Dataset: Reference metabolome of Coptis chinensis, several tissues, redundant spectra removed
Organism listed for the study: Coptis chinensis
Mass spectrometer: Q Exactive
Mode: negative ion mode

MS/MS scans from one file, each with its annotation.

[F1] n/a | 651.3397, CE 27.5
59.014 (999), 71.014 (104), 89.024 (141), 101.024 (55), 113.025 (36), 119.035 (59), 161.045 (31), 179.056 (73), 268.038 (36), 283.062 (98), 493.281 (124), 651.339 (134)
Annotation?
Composition C34H51O12-; not identified further.
Peak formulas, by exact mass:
- 59.014 C2H3O2-
- 71.014 C3H3O2-
- 89.024 C3H5O3-
- 101.024 C4H5O3-
- 119.035 C4H7O4-
- 179.056 C6H11O6-
- 283.062 C16H11O5-
- 493.281 C27H41O8- (C7H10O4 lost)
- 651.339 C34H51O12- (precursor)

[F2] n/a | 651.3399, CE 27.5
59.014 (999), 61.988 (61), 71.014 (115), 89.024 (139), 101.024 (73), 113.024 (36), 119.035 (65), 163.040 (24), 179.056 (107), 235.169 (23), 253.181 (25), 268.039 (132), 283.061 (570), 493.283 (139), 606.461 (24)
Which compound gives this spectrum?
Composition C34H51O12-; not identified further.
Peak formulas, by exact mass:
- 59.014 C2H3O2-
- 71.014 C3H3O2-
- 89.024 C3H5O3-
- 101.024 C4H5O3-
- 119.035 C4H7O4-
- 179.056 C6H11O6-
- 268.039 C15H8O5-•
- 283.061 C16H11O5-
- 493.283 C27H41O8- (C7H10O4 lost)

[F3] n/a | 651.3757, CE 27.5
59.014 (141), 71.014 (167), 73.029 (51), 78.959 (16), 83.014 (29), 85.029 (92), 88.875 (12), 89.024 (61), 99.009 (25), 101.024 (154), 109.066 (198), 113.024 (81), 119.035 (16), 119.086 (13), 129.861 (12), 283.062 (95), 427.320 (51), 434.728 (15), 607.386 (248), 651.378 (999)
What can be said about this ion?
Ion C35H55O11-, likely [M-H]- of C35H56O11; structure open.
Peak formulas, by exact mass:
- 59.014 C2H3O2-
- 71.014 C3H3O2-
- 73.029 C3H5O2-
- 83.014 C4H3O2-
- 85.029 C4H5O2-
- 89.024 C3H5O3-
- 99.009 C4H3O3-
- 101.024 C4H5O3-
- 109.066 C7H9O-
- 113.024 C5H5O3-
- 119.035 C4H7O4-
- 283.062 C16H11O5-
- 607.386 C34H55O9- (CO2 lost)
- 651.378 C35H55O11- (precursor)

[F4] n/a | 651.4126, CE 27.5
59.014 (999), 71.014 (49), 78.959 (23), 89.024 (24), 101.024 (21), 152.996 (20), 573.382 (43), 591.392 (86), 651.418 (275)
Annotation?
Composition C36H59O10-; not identified further.
Peak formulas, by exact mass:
- 59.014 C2H3O2-
- 71.014 C3H3O2-
- 573.382 C34H53O7- (C2H6O3 lost)
- 591.392 C34H55O8- (C2H4O2 lost)
- 651.418 C36H59O10- (precursor)
Possible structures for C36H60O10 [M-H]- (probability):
- Fumihopaside A, CC(O)(C(=O)O)C1CCC2(C)C1CCC1(C)C2CCC2C3(C)CCC(O)C(C)(COC4OC(CO)C(O)C(O)C4O)C3CCC21C 0.10
- none of these 0.90

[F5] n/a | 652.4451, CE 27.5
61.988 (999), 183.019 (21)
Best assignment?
No confident match or formula.

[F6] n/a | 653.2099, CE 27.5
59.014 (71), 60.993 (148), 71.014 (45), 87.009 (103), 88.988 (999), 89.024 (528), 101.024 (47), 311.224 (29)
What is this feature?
Composition C30H37O16-; not identified further.
Peak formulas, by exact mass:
- 59.014 C2H3O2-
- 60.993 CHO3-
- 71.014 C3H3O2-
- 87.009 C3H3O3-
- 88.988 C2HO4-
- 89.024 C3H5O3-
- 101.024 C4H5O3-

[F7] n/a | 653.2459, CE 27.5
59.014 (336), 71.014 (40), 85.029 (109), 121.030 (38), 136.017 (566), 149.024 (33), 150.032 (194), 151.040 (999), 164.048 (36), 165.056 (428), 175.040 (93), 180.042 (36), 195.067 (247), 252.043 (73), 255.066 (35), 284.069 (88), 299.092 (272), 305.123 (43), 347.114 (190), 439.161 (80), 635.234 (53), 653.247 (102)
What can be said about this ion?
Ion C31H41O15-, likely [M-H]- of C31H42O15; structure open.
Peak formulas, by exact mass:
- 59.014 C2H3O2-
- 71.014 C3H3O2-
- 85.029 C4H5O2-
- 136.017 C7H4O3-•
- 150.032 C8H6O3-•
- 151.040 C8H7O3-
- 165.056 C9H9O3-
- 175.040 C10H7O3-
- 195.067 C10H11O4-
- 299.092 C17H15O5-
- 305.123 C13H21O8-
- 347.114 C18H19O7-
- 439.161 C21H27O10-
- 635.234 C31H39O14- (H2O lost)
- 653.247 C31H41O15- (precursor)

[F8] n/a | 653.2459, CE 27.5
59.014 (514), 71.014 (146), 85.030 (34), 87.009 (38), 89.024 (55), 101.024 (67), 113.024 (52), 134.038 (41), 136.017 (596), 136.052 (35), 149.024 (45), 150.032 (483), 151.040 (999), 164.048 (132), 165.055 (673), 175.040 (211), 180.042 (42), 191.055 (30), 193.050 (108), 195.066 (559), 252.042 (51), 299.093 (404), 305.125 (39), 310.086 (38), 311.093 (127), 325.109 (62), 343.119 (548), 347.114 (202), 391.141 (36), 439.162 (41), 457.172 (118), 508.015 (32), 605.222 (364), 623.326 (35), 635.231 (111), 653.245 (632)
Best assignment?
Ion C31H41O15-, likely [M-H]- of C31H42O15; structure open.
Peak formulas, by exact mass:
- 59.014 C2H3O2-
- 71.014 C3H3O2-
- 89.024 C3H5O3-
- 101.024 C4H5O3-
- 113.024 C5H5O3-
- 136.017 C7H4O3-•
- 149.024 C8H5O3-
- 150.032 C8H6O3-•
- 151.040 C8H7O3-
- 164.048 C9H8O3-•
- 165.055 C9H9O3-
- 175.040 C10H7O3-
- 193.050 C10H9O4-
- 195.066 C10H11O4-
- 299.093 C17H15O5-
- 311.093 C18H15O5-
- 325.109 C19H17O5-
- 343.119 C19H19O6-
- 347.114 C18H19O7-
- 439.162 C21H27O10-
- 457.172 C21H29O11- (C10H12O4 lost)
- 605.222 C30H37O13- (CH4O2 lost)
- 653.245 C31H41O15- (precursor)

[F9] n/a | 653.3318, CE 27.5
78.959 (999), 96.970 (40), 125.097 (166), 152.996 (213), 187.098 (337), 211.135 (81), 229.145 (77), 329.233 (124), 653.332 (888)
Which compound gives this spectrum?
Not annotated.

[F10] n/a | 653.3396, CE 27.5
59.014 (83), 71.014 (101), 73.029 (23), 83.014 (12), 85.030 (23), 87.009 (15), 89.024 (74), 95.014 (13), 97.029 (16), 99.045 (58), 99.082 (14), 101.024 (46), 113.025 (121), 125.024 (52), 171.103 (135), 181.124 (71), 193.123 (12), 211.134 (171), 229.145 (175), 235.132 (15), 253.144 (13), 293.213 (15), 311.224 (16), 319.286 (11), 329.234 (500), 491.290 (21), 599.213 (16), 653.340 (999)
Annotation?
Composition C30H53O15-; not identified further.
Peak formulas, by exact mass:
- 59.014 C2H3O2-
- 71.014 C3H3O2-
- 73.029 C3H5O2-
- 85.030 C4H5O2-
- 89.024 C3H5O3-
- 99.045 C5H7O2-
- 101.024 C4H5O3-
- 113.025 C5H5O3-
- 125.024 C6H5O3-
- 171.103 C9H15O3-
- 181.124 C11H17O2-
- 211.134 C12H19O3-
- 229.145 C12H21O4-
- 329.234 C18H33O5-
- 653.340 C30H53O15- (precursor)

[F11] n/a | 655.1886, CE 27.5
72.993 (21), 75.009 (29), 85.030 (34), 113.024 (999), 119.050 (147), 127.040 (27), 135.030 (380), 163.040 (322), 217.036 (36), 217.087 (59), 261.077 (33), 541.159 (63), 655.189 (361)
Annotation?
Best ion formula, uncertain: C29H35O17-.
Peak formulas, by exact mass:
- 113.024 C5H5O3-
- 119.050 C8H7O-
- 135.030 C4H7O5-
- 163.040 C9H7O3-
- 217.087 C13H13O3-
- 541.159 C24H29O14- (C5H6O3 lost)
- 655.189 C29H35O17- (precursor)
Possible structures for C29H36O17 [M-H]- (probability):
- O=C(C=Cc1ccc(OC2OC(C(=O)O)C(O)C(O)C2O)cc1)OC1CC(O)C2C=COC(OC3OC(CO)C(O)C(O)C3O)C12 (in silico) 0.10
- none of these 0.90

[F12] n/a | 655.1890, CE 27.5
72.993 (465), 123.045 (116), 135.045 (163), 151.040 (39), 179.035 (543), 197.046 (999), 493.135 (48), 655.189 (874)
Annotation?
Best ion formula, uncertain: C29H35O17-.
Peak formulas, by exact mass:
- 72.993 C2HO3-
- 123.045 C7H7O2-
- 135.045 C8H7O2-
- 179.035 C9H7O4-
- 197.046 C9H9O5-
- 493.135 C23H25O12- (C6H10O5 lost)
- 655.189 C29H35O17- (precursor)
Possible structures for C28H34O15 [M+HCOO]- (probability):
- COc1cc(C(=O)OCC2(O)COC(OC3C(Oc4ccc(C(C)=O)cc4)OC(CO)C(O)C3O)C2O)cc(OC)c1O 0.12
- none of these 0.88

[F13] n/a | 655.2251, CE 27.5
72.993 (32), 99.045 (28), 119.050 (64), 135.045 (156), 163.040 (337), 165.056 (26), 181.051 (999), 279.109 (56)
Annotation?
Best ion formula, uncertain: C30H39O16-.
Peak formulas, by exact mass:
- 119.050 C8H7O-
- 135.045 C8H7O2-
- 163.040 C9H7O3-
- 181.051 C9H9O4-
- 279.109 C11H19O8-

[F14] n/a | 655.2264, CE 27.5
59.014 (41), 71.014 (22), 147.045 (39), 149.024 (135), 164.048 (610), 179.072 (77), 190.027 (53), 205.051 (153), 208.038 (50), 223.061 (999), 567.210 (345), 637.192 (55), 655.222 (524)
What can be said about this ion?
Composition C30H39O16-; not identified further.
Peak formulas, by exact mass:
- 59.014 C2H3O2-
- 149.024 C8H5O3-
- 164.048 C9H8O3-•
- 179.072 C10H11O3-
- 205.051 C11H9O4-
- 223.061 C11H11O5-
- 567.210 C27H35O13- (C3H4O3 lost)
- 655.222 C30H39O16- (precursor)

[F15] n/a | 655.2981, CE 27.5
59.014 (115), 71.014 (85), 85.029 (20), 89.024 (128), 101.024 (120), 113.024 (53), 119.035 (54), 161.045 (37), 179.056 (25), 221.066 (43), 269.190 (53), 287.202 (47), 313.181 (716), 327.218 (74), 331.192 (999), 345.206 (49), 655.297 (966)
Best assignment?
Ion C32H47O14-, likely [M-H]- of C32H48O14; structure open. Class: Prenol lipids.
Peak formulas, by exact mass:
- 59.014 C2H3O2-
- 71.014 C3H3O2-
- 89.024 C3H5O3-
- 101.024 C4H5O3-
- 113.024 C5H5O3-
- 119.035 C4H7O4-
- 221.066 C8H13O7-
- 269.190 C19H25O-
- 287.202 C19H27O2-
- 313.181 C20H25O3-
- 327.218 C18H31O5-
- 331.192 C20H27O4-
- 345.206 C21H29O4-
- 655.297 C32H47O14- (precursor)

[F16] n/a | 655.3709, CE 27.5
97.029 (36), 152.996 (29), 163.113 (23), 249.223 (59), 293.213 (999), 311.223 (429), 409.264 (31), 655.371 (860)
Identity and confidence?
Unassigned.

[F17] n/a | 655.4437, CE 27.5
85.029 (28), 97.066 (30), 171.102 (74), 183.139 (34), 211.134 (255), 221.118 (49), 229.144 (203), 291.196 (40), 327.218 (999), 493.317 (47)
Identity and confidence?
Composition C36H63O10-; not identified further.
Peak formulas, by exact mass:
- 171.102 C9H15O3-
- 211.134 C12H19O3-
- 221.118 C13H17O3-
- 229.144 C12H21O4-
- 291.196 C18H27O3-
- 327.218 C18H31O5-
- 493.317 C28H45O7- (C8H18O3 lost)

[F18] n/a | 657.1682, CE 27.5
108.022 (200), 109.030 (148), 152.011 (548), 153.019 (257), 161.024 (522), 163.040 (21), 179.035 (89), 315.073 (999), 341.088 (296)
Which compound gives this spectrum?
Composition C28H33O18-; not identified further.
Peak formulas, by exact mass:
- 108.022 C6H4O2-•
- 109.030 C6H5O2-
- 152.011 C7H4O4-•
- 153.019 C7H5O4-
- 161.024 C9H5O3-
- 179.035 C9H7O4-
- 315.073 C13H15O9-
- 341.088 C15H17O9-
